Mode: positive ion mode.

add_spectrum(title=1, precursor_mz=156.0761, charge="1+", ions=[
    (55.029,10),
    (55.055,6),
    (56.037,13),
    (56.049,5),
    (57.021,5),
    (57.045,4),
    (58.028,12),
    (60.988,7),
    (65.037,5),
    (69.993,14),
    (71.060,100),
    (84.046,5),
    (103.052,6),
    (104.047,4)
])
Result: C6H10N3O2+; most likely C6H9N3O2 as [M+H]+. No structure assigned. Elutes at 1.0 min.
Assigned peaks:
71.060 = C3H7N2+ (loss of C3H3NO2)
69.993 = C2NO2+ (loss of C4H10N2)
58.028 = C2H4NO+ (loss of C4H6N2O)
56.049 = C3H6N+
55.055 = C4H7+
55.029 = C2H3N2+

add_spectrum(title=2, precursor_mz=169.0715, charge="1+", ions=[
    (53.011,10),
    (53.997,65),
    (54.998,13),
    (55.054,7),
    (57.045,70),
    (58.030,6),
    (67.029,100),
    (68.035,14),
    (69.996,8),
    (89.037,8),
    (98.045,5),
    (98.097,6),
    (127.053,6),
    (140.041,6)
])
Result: Composition C6H9N4O2+; not identified further. Elutes at 1.1 min.
Assigned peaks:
67.029 = C3H3N2+
58.030 = C2H4NO+
57.045 = C2H5N2+
55.054 = C4H7+
53.997 = C2NO+

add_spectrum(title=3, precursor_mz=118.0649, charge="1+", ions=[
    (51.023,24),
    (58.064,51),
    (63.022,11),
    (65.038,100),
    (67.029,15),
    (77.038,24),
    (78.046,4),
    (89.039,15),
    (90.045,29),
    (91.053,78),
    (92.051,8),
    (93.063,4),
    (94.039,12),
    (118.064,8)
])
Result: Composition C8H8N+; not identified further. Elutes at 1.6 min.
Assigned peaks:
118.064 = C8H8N+ (precursor)
91.053 = C7H7+ (loss of HCN)
89.039 = C7H5+ (loss of CH3N)
77.038 = C6H5+ (loss of C2H3N)
65.038 = C5H5+ (loss of C3H3N)
63.022 = C5H3+ (loss of C3H5N)
51.023 = C4H3+ (loss of C4H5N)

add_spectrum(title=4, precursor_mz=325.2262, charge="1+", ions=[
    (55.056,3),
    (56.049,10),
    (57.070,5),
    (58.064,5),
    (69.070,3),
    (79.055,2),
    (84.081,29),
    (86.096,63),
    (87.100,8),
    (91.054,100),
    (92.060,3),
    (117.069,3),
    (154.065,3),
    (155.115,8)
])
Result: Tentative: Denatonium (C21H29N2O, [M]+), CC[N+](CC)(CC(=O)Nc1c(C)cccc1C)Cc1ccccc1, or a close isomer. Belongs to Organic acids and derivatives / Carboxylic acids and derivatives. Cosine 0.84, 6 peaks. Elutes at 2.0 min.
Assigned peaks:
91.054 = C7H7+
86.096 = C5H12N+
84.081 = C5H10N+
58.064 = C3H8N+
56.049 = C3H6N+

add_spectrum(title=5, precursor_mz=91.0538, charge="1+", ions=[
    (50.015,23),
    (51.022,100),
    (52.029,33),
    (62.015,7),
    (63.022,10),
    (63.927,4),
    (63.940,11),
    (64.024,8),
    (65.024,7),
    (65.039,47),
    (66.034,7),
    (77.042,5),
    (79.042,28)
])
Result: Composition C7H7+; not identified further. Elutes at 2.4 min.
Assigned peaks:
65.039 = C5H5+ (loss of C2H2)
63.022 = C5H3+ (loss of C2H4)
51.022 = C4H3+ (loss of C3H4)

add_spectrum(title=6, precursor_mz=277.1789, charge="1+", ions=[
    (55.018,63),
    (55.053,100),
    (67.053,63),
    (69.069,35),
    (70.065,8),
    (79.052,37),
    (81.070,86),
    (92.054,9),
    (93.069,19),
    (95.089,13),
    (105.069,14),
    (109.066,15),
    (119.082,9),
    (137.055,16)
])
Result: Composition C17H25O3+; not identified further. Elutes at 3.3 min.
Assigned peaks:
105.069 = C8H9+
93.069 = C7H9+
81.070 = C6H9+
69.069 = C5H9+
67.053 = C5H7+
55.053 = C4H7+
55.018 = C3H3O+

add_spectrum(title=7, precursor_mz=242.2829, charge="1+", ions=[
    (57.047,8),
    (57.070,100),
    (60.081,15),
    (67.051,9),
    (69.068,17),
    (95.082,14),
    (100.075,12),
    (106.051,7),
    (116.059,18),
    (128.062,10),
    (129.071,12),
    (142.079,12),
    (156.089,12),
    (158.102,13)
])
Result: Composition C16H36N+; not identified further. Likely class: Organonitrogen compounds. Elutes at 3.3 min.
Assigned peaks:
60.081 = C3H10N+
57.070 = C4H9+

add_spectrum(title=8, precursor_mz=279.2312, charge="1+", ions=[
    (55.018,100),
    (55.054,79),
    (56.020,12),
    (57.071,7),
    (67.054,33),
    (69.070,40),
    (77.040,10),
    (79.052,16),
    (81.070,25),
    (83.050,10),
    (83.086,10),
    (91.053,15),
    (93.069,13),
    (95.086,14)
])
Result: Composition C18H31O2+; not identified further. Elutes at 3.4 min.
Assigned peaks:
95.086 = C7H11+
93.069 = C7H9+
91.053 = C7H7+
83.086 = C6H11+
83.050 = C5H7O+
81.070 = C6H9+
77.040 = C6H5+
69.070 = C5H9+
67.054 = C5H7+
57.071 = C4H9+
55.054 = C4H7+
55.018 = C3H3O+

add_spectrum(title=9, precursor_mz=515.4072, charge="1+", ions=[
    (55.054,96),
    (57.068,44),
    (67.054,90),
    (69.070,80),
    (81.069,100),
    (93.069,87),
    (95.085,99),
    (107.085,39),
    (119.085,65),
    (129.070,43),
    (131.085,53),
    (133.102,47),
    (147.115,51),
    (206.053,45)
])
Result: Tentative composition C33H55O4+. Elutes at 3.5 min.
Assigned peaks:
147.115 = C11H15+
133.102 = C10H13+
131.085 = C10H11+
129.070 = C10H9+
119.085 = C9H11+
107.085 = C8H11+
95.085 = C7H11+
93.069 = C7H9+
81.069 = C6H9+
69.070 = C5H9+
67.054 = C5H7+
55.054 = C4H7+

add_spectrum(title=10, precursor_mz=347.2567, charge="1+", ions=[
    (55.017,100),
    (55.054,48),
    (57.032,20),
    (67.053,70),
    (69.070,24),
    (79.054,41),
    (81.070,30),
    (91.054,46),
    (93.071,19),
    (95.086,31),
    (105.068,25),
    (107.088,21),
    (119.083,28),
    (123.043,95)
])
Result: Composition C22H35O3+; not identified further. Elutes at 3.5 min.
Assigned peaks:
123.043 = C7H7O2+
95.086 = C7H11+
91.054 = C7H7+
81.070 = C6H9+
79.054 = C6H7+
69.070 = C5H9+
67.053 = C5H7+
55.054 = C4H7+
55.017 = C3H3O+

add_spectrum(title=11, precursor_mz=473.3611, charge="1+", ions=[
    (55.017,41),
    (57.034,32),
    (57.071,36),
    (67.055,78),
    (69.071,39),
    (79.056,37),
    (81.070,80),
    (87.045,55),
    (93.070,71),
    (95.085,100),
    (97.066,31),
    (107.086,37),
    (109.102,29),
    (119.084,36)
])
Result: C30H49O4+; most likely C30H48O4 as [M+H]+. No structure assigned. Elutes at 3.9 min.
Chance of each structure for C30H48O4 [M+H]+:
Ganodermanontriol, CC(CCC(O)C(C)(O)CO)C1CCC2(C)C3=CCC4C(C)(C)C(=O)CCC4(C)C3=CCC12C, p=15%
other, p=85%
Assigned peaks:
109.102 = C8H13+
107.086 = C8H11+
97.066 = C6H9O+
95.085 = C7H11+
93.070 = C7H9+
87.045 = C4H7O2+
81.070 = C6H9+
79.056 = C6H7+
69.071 = C5H9+
67.055 = C5H7+
57.034 = C3H5O+
55.017 = C3H3O+

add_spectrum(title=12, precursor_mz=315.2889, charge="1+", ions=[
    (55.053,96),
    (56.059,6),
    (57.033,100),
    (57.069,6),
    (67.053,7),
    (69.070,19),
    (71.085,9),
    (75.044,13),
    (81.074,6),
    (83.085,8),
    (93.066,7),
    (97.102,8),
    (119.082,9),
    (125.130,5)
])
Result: C19H39O3+; most likely C19H38O3 as [M+H]+. No structure assigned. Elutes at 3.9 min.
Assigned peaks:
97.102 = C7H13+
83.085 = C6H11+
75.044 = C3H7O2+
71.085 = C5H11+
69.070 = C5H9+
67.053 = C5H7+
57.069 = C4H9+
57.033 = C3H5O+
55.053 = C4H7+

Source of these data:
Organism listed for the study: Marine sponges, algae and tunicates
Study design: The study prioritised one sponge extract containing a new alkaloid family.
Run details: extract: n-BuOH partition of EtOH extract; material: marine sponge n-BuOH extract; method: UPLC-QTOF MS/MS, Agilent 6545
Dataset: Marine Specimens Lab
Repository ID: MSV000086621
